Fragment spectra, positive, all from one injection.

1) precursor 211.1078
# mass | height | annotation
95.049 | 44 | C6H7O+
99.044 | 86 | C5H7O2+
101.060 | 88 | C5H9O2+
105.070 | 38 | 
109.076 | 364 | C6H9N2+
115.076 | 35 | 
122.084 | 37 | 
123.081 | 34 | 
123.092 | 178 | C7H11N2+ loss of C3H4O3
125.071 | 51 | C6H9N2O+ loss of C4H6O2
133.076 | 52 | 
137.060 | 32 | 
151.087 | 999 | C8H11N2O+ loss of C2H4O2
161.071 | 44 | C9H9N2O+ loss of CH6O2
165.091 | 41 | 
179.082 | 70 | C9H11N2O2+ loss of CH4O
193.099 | 105 | 
211.109 | 622 | C10H15N2O3+ (precursor)
ID: Composition C10H15N2O3+; not identified further. Retention time: 3.6 min.

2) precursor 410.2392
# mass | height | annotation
84.081 | 35 | 
86.035 | 87 | 
86.097 | 19 | 
101.060 | 999 | C5H9O2+
110.071 | 23 | 
112.076 | 34 | 
117.055 | 52 | C5H9O3+
120.081 | 18 | 
128.071 | 22 | 
141.077 | 32 | 
204.124 | 29 | 
218.068 | 17 | 
232.155 | 94 | C11H22NO4+
276.181 | 261 | C13H26NO5+
277.117 | 17 | 
304.177 | 220 | C14H26NO6+
348.202 | 31 | 
410.239 | 833 | C18H36NO9+ (precursor)
ID: Composition C18H36NO9+; not identified further. Another ion of the same compound would help confirm this. Retention time: 3.6 min.

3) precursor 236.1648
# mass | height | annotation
84.081 | 18 | 
91.054 | 878 | C7H7+
101.060 | 743 | C5H9O2+
111.092 | 19 | 
134.060 | 81 | C8H8NO+
136.112 | 19 | 
144.102 | 195 | C7H14NO2+ loss of C7H8
147.055 | 18 | 
159.081 | 15 | 
176.106 | 15 | 
190.085 | 19 | 
195.088 | 49 | 
204.077 | 36 | 
208.097 | 15 | 
218.081 | 32 | 
218.116 | 31 | 
218.153 | 18 | 
236.165 | 999 | C14H22NO2+ (precursor)
ID: Composition C14H22NO2+; not identified further. Retention time: 3.6 min.
Ranked candidates: 0.24 benzyl-(4-methoxy-4-oxobutyl)-dimethylazanium, COC(=O)CCC[N+](C)(C)Cc1ccccc1 as [M]+ | 0.05 5-(1-phenylpropan-2-ylamino)pentanoic acid, CC(Cc1ccccc1)NCCCCC(=O)O as [M+H]+ | 0.71 none of these

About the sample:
Source given for the study: environmental samples
MS platform: Q Exactive
Preparation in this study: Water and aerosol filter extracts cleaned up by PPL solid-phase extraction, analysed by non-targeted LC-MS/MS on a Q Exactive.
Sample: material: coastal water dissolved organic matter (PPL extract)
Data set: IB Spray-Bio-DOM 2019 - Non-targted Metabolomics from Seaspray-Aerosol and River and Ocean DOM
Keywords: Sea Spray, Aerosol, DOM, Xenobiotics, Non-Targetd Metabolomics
